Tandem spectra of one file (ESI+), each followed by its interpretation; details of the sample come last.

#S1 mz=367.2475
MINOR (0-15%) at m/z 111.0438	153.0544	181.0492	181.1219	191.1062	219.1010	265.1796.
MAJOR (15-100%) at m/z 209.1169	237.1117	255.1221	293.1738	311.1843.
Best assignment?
Best ion formula, uncertain: C21H35O5+. Estimated probability 0.87. Eluted at 10.7 min.
Annotated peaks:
- 153.0544 C8H9O3+
- 181.0492 C9H9O4+
- 209.1169 C12H17O3+
- 237.1117 C13H17O4+
- 255.1221 C13H19O5+
- 293.1738 C17H25O4+
- 311.1843 C17H27O5+

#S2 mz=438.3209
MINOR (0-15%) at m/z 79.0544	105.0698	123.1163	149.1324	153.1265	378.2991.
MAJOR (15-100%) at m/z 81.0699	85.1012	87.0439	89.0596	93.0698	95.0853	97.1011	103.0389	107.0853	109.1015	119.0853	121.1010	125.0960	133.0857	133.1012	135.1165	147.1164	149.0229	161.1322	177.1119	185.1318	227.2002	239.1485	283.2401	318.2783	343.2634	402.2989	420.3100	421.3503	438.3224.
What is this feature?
The ion is C25H44NO5+. Estimated probability 0.97. Eluted at 10.8 min.
Annotated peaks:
- 79.0544 C6H7+
- 81.0699 C6H9+
- 85.1012 C6H13+
- 87.0439 C4H7O2+
- 93.0698 C7H9+
- 95.0853 C7H11+
- 97.1011 C7H13+
- 103.0389 C4H7O3+
- 105.0698 C8H9+
- 107.0853 C8H11+
- 109.1015 C8H13+
- 119.0853 C9H11+
- 121.1010 C9H13+
- 123.1163 C9H15+
- 125.0960 C8H13O+
- 133.1012 C10H13+
- 135.1165 C10H15+
- 147.1164 C11H15+
- 149.0229 C8H5O3+
- 149.1324 C11H17+
- 153.1265 C10H17O+
- 161.1322 C12H17+
- 185.1318 C14H17+
- 227.2002 C14H27O2+
- 318.2783 C21H36NO+
- 343.2634 C23H35O2+
- 378.2991 C23H40NO3+
- 402.2989 C25H40NO3+
- 420.3100 C25H42NO4+
- 438.3224 precursor

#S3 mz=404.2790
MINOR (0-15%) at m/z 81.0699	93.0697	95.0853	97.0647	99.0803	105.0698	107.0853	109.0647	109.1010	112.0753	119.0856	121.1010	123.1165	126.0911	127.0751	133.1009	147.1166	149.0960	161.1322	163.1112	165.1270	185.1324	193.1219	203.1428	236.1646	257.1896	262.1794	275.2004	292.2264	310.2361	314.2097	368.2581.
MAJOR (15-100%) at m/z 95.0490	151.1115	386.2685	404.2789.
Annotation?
The ion is C24H38NO4+. Estimated probability 0.99. Eluted at 10.9 min.
Annotated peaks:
- 81.0699 C6H9+
- 93.0697 C7H9+
- 95.0490 C6H7O+
- 95.0853 C7H11+
- 97.0647 C6H9O+
- 99.0803 C6H11O+
- 105.0698 C8H9+
- 107.0853 C8H11+
- 109.0647 C7H9O+
- 109.1010 C8H13+
- 112.0753 C6H10NO+
- 119.0856 C9H11+
- 121.1010 C9H13+
- 123.1165 C9H15+
- 126.0911 C7H12NO+
- 127.0751 C7H11O2+
- 133.1009 C10H13+
- 147.1166 C11H15+
- 149.0960 C10H13O+
- 151.1115 C10H15O+
- 161.1322 C12H17+
- 163.1112 C11H15O+
- 165.1270 C11H17O+
- 185.1324 C14H17+
- 193.1219 C12H17O2+
- 203.1428 C14H19O+
- 236.1646 C14H22NO2+
- 257.1896 C18H25O+
- 262.1794 C16H24NO2+
- 275.2004 C18H27O2+
- 292.2264 C18H30NO2+
- 368.2581 C24H34NO2+
- 386.2685 C24H36NO3+
- 404.2789 precursor

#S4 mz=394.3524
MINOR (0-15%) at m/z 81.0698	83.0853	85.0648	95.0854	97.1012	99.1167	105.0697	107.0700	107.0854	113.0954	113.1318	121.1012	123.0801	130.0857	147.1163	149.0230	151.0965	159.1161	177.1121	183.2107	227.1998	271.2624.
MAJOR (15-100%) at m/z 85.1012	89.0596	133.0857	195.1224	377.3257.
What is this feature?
Ion C21H48NO5+, likely [M+NH4]+ of C21H44O5; structure open. Likely class: Organooxygen compounds. Estimated probability 0.95. Eluted at 11.0 min.
Structure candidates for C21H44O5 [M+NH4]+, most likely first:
- 2-[2-[2-(2-tridecoxyethoxy)ethoxy]ethoxy]ethanol, CCCCCCCCCCCCCOCCOCCOCCOCCO, p=0.30
- 2-[2-[2-[2-(11-methyldodecoxy)ethoxy]ethoxy]ethoxy]ethanol, CC(C)CCCCCCCCCCOCCOCCOCCOCCO, p=0.05
- none of these, p=0.65
Annotated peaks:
- 85.1012 C6H13+
- 99.1167 C7H15+
- 107.0700 C4H11O3+
- 151.0965 C6H15O4+
- 195.1224 C8H19O5+
- 377.3257 C21H45O5+

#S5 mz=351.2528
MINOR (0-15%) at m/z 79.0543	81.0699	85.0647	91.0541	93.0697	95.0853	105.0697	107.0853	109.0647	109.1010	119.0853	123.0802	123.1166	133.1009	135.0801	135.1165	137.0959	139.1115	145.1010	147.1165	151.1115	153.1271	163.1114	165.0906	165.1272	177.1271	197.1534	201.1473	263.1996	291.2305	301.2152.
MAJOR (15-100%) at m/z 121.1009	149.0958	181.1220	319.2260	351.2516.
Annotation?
Ion C21H35O4+, likely [M+H]+ of C21H34O4; structure open. Estimated probability 0.75. Eluted at 10.6 min.
Annotated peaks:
- 81.0699 C6H9+
- 93.0697 C7H9+
- 95.0853 C7H11+
- 107.0853 C8H11+
- 109.1010 C8H13+
- 119.0853 C9H11+
- 121.1009 C9H13+
- 135.1165 C10H15+
- 137.0959 C9H13O+
- 147.1165 C11H15+
- 149.0958 C10H13O+
- 151.1115 C10H15O+
- 153.1271 C10H17O+
- 163.1114 C11H15O+
- 165.0906 C10H13O2+
- 165.1272 C11H17O+
- 181.1220 C11H17O2+
- 319.2260 C20H31O3+
- 351.2516 precursor

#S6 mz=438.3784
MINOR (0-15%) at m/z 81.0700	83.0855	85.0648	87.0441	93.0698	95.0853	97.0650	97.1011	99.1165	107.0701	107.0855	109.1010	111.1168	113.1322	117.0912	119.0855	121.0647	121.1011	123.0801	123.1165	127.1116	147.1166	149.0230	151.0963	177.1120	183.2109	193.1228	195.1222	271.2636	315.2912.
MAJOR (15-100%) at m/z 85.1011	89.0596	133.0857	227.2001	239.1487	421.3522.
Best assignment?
Ion C23H52NO6+, likely [M+NH4]+ of C23H48O6; structure open. Likely class: Organooxygen compounds. Estimated probability 0.97. Eluted at 11.0 min.
Structure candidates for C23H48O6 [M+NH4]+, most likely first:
- 2-[2-[2-[2-(2-tridecoxyethoxy)ethoxy]ethoxy]ethoxy]ethanol, CCCCCCCCCCCCCOCCOCCOCCOCCOCCO, p=0.30
- none of these, p=0.70
Annotated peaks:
- 81.0700 C6H9+
- 83.0855 C6H11+
- 85.1011 C6H13+
- 93.0698 C7H9+
- 95.0853 C7H11+
- 109.1010 C8H13+
- 127.1116 C8H15O+
- 151.0963 C6H15O4+
- 227.2001 C14H27O2+
- 239.1487 C10H23O6+
- 421.3522 C23H49O6+

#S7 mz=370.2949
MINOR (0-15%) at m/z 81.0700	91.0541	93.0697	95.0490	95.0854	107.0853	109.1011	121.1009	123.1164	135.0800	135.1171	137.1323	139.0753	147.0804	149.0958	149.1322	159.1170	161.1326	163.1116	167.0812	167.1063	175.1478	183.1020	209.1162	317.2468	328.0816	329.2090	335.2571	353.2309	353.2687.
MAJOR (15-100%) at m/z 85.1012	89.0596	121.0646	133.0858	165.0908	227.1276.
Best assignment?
Ion C21H40NO4+, likely [M+NH4]+ of C21H36O4; structure open. Likely class: Phenol ethers. Estimated probability 0.98. Eluted at 10.7 min.
Structure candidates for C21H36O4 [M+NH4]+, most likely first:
- CCCCCCC(C)(C)c1ccc(OCCOCCOCCO)cc1, p=0.29
- none of these, p=0.71
Annotated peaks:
- 81.0700 C6H9+
- 85.1012 C6H13+
- 93.0697 C7H9+
- 95.0854 C7H11+
- 107.0853 C8H11+
- 121.0646 C8H9O+
- 139.0753 C8H11O2+
- 165.0908 C10H13O2+
- 227.1276 C12H19O4+
- 317.2468 C21H33O2+
- 335.2571 C21H35O3+
- 353.2687 C21H37O4+

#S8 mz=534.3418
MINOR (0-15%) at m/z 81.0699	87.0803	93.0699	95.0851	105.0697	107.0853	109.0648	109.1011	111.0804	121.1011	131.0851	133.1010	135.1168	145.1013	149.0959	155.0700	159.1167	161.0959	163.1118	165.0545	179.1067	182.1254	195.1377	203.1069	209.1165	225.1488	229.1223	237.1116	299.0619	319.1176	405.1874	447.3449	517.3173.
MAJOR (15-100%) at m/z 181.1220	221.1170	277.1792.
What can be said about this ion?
The ion is C30H48NO7+. Estimated probability 0.98. Eluted at 10.9 min.
Annotated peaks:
- 87.0803 C5H11O+
- 95.0851 C7H11+
- 165.0545 C9H9O3+
- 181.1220 C11H17O2+
- 221.1170 C13H17O3+
- 277.1792 C17H25O3+
- 319.1176 C17H19O6+

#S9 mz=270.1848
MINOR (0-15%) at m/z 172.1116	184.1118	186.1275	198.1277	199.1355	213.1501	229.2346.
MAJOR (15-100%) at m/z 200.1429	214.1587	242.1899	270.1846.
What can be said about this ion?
Ion C18H24NO+, likely [M+H]+ of C18H23NO; structure open. Estimated probability 0.81. Eluted at 10.6 min.
Annotated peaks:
- 172.1116 C12H14N+
- 184.1118 C13H14N+
- 200.1429 C14H18N+
- 214.1587 C15H20N+
- 242.1899 C17H24N+
- 270.1846 precursor

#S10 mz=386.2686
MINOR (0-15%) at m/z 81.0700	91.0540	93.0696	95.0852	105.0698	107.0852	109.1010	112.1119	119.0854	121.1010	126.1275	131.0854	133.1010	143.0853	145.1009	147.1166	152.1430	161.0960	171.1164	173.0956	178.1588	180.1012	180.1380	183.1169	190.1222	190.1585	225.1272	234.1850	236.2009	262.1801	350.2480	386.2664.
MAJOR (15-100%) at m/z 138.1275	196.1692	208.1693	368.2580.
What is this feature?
The ion is C24H36NO3+. Estimated probability 1.00. Eluted at 10.9 min.
Annotated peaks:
- 105.0698 C8H9+
- 112.1119 C7H14N+
- 119.0854 C9H11+
- 126.1275 C8H16N+
- 133.1010 C10H13+
- 138.1275 C9H16N+
- 145.1009 C11H13+
- 147.1166 C11H15+
- 161.0960 C11H13O+
- 173.0956 C12H13O+
- 180.1380 C11H18NO+
- 196.1692 C12H22NO+
- 208.1693 C13H22NO+
- 225.1272 C16H17O+
- 236.2009 C15H26NO+
- 350.2480 C24H32NO+
- 368.2580 C24H34NO2+
- 386.2664 precursor

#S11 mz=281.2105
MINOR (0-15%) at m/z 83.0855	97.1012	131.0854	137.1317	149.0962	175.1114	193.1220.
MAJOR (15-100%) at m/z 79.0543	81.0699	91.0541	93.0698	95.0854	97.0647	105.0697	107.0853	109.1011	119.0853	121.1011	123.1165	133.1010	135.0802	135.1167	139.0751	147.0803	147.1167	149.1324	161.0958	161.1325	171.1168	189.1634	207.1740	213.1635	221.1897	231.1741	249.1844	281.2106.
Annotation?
The ion is C17H29O3+. Estimated probability 1.00. Eluted at 10.7 min.
Annotated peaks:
- 79.0543 C6H7+
- 81.0699 C6H9+
- 83.0855 C6H11+
- 91.0541 C7H7+
- 93.0698 C7H9+
- 95.0854 C7H11+
- 97.0647 C6H9O+
- 97.1012 C7H13+
- 105.0697 C8H9+
- 107.0853 C8H11+
- 109.1011 C8H13+
- 119.0853 C9H11+
- 121.1011 C9H13+
- 123.1165 C9H15+
- 131.0854 C10H11+
- 133.1010 C10H13+
- 135.0802 C9H11O+
- 135.1167 C10H15+
- 137.1317 C10H17+
- 139.0751 C8H11O2+
- 147.0803 C10H11O+
- 147.1167 C11H15+
- 149.0962 C10H13O+
- 149.1324 C11H17+
- 161.1325 C12H17+
- 189.1634 C14H21+
- 193.1220 C12H17O2+
- 207.1740 C14H23O+
- 213.1635 C16H21+
- 221.1897 C15H25O+
- 231.1741 C16H23O+
- 249.1844 C16H25O2+
- 281.2106 precursor

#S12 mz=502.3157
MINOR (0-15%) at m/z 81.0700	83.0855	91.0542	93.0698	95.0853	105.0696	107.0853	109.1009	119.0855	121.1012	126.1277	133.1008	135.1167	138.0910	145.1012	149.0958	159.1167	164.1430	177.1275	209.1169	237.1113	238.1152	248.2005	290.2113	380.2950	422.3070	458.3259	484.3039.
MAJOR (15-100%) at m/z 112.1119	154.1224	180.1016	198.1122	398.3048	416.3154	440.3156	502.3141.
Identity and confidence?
The ion is C29H44NO6+. Estimated probability 0.97. Eluted at 11.0 min.
Annotated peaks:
- 81.0700 C6H9+
- 93.0698 C7H9+
- 95.0853 C7H11+
- 107.0853 C8H11+
- 112.1119 C7H14N+
- 119.0855 C9H11+
- 138.0910 C8H12NO+
- 154.1224 C9H16NO+
- 164.1430 C11H18N+
- 180.1016 C10H14NO2+
- 198.1122 C10H16NO3+
- 237.1113 C13H17O4+
- 380.2950 C26H38NO+
- 398.3048 C26H40NO2+
- 416.3154 C26H42NO3+
- 440.3156 C28H42NO3+
- 458.3259 C28H44NO4+
- 484.3039 C29H42NO5+
- 502.3141 precursor

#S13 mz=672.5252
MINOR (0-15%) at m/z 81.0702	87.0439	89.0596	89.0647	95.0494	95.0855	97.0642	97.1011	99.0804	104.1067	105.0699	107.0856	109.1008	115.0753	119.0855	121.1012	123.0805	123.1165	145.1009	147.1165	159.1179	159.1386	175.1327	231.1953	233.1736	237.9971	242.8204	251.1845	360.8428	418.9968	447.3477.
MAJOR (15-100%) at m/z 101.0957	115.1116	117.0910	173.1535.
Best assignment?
Ion C34H74NO11+, likely [M+NH4]+ of C34H70O11; structure open. Likely class: Organooxygen compounds. Estimated probability 0.94. Eluted at 10.9 min.
Structure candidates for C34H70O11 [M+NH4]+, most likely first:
- CCCCOC(C)COC(C)COC(C)COC(C)COC(C)COC(C)COC(C)COC(C)COC(C)COC(C)CO, p=0.15
- CCCCOCC(C)OCC(C)OCC(C)OCC(C)OCC(C)OCC(C)OCC(C)OCC(C)OCC(C)OCC(C)O (in silico), p=0.12
- none of these, p=0.73
Annotated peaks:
- 81.0702 C6H9+
- 95.0855 C7H11+
- 97.1011 C7H13+
- 101.0957 C6H13O+
- 115.0753 C6H11O2+
- 115.1116 C7H15O+
- 117.0910 C6H13O2+
- 121.1012 C9H13+
- 173.1535 C10H21O2+
- 231.1953 C13H27O3+

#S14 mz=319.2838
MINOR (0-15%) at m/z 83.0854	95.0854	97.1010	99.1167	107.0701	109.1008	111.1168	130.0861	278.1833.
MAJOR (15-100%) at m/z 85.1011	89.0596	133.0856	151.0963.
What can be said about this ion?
C18H38O4, [M+H]+: Triethylene Glycol Monododecyl Ether or an isomer (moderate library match). CCCCCCCCCCCCOCCOCCOCCO Chain isomers are possible. Eluted at 10.9 min.
Annotated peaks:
- 85.1011 C6H13+
- 97.1010 C7H13+
- 99.1167 C7H15+
- 107.0701 C4H11O3+
- 111.1168 C8H15+
- 151.0963 C6H15O4+

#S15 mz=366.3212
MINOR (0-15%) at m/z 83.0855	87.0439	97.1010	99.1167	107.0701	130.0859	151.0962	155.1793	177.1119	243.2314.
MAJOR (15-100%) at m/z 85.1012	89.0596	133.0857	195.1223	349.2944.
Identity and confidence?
Ion C19H44NO5+, likely [M+NH4]+ of C19H40O5; structure open. Likely class: Organooxygen compounds. Estimated probability 0.99. Eluted at 10.6 min.
Structure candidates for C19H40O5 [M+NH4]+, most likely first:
- 2-[2-[2-(2-undecoxyethoxy)ethoxy]ethoxy]ethanol, CCCCCCCCCCCOCCOCCOCCOCCO, p=0.49
- none of these, p=0.51
Annotated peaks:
- 85.1012 C6H13+
- 107.0701 C4H11O3+
- 151.0962 C6H15O4+
- 195.1223 C8H19O5+
- 349.2944 C19H41O5+

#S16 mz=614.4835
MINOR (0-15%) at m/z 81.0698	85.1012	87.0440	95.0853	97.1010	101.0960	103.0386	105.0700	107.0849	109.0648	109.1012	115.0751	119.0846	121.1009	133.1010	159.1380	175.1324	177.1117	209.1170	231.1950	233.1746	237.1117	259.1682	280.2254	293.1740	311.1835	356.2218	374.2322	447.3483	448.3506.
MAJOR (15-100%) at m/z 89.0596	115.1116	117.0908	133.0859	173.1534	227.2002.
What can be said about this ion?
Ion C31H68NO10+, likely [M+NH4]+ of C31H64O10; structure open. Likely class: Organooxygen compounds. Estimated probability 0.94. Eluted at 10.8 min.
Structure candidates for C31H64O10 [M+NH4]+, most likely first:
- CCCCOCC(C)OCC(C)OCC(C)OCC(C)OCC(C)OCC(C)OCC(C)OCC(C)OCC(C)O, p=0.43
- CCCCOC(C)COC(C)COC(C)COC(C)COC(C)COC(C)COC(C)COC(C)COC(C)CO, p=0.14
- none of these, p=0.43
Annotated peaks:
- 85.1012 C6H13+
- 89.0596 C4H9O2+
- 95.0853 C7H11+
- 97.1010 C7H13+
- 101.0960 C6H13O+
- 103.0386 C4H7O3+
- 107.0849 C8H11+
- 115.1116 C7H15O+
- 117.0908 C6H13O2+
- 133.0859 C6H13O3+
- 173.1534 C10H21O2+
- 175.1324 C9H19O3+
- 209.1170 C12H17O3+
- 227.2002 C14H27O2+
- 231.1950 C13H27O3+
- 237.1117 C13H17O4+

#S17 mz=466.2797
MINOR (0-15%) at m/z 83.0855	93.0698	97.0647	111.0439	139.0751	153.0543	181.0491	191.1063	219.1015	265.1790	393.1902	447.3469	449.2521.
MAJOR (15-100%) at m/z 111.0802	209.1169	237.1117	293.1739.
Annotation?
Ion C25H40NO7+, likely [M+NH4]+ of C25H36O7; structure open. Estimated probability 0.88. Eluted at 10.6 min.
Annotated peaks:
- 111.0802 C7H11O+
- 139.0751 C8H11O2+
- 181.0491 C9H9O4+
- 209.1169 C12H17O3+
- 237.1117 C13H17O4+
- 293.1739 C17H25O4+
- 449.2521 C25H37O7+

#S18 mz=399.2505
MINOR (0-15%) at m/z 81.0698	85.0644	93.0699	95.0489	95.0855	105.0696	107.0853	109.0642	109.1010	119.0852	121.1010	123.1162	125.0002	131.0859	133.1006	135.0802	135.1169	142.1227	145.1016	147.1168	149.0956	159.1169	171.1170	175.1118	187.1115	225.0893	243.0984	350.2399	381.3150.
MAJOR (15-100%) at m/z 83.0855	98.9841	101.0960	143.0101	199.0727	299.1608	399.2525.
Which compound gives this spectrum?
Level 3: C18H39O7P | [M+H]+ | Tri(butoxyethyl)phosphate or isomer | CCCCOCCOP(=O)(OCCOCCCC)OCCOCCCC. Class: Organic acids and derivatives > Organic phosphoric acids and derivatives. Eluted at 10.5 min.
Annotated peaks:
- 83.0855 C6H11+
- 98.9841 H4O4P+
- 101.0960 C6H13O+
- 125.0002 C2H6O4P+
- 143.0101 C2H8O5P+
- 199.0727 C6H16O5P+
- 225.0893 C8H18O5P+
- 243.0984 C8H20O6P+
- 299.1608 C12H28O6P+
- 399.2525 precursor
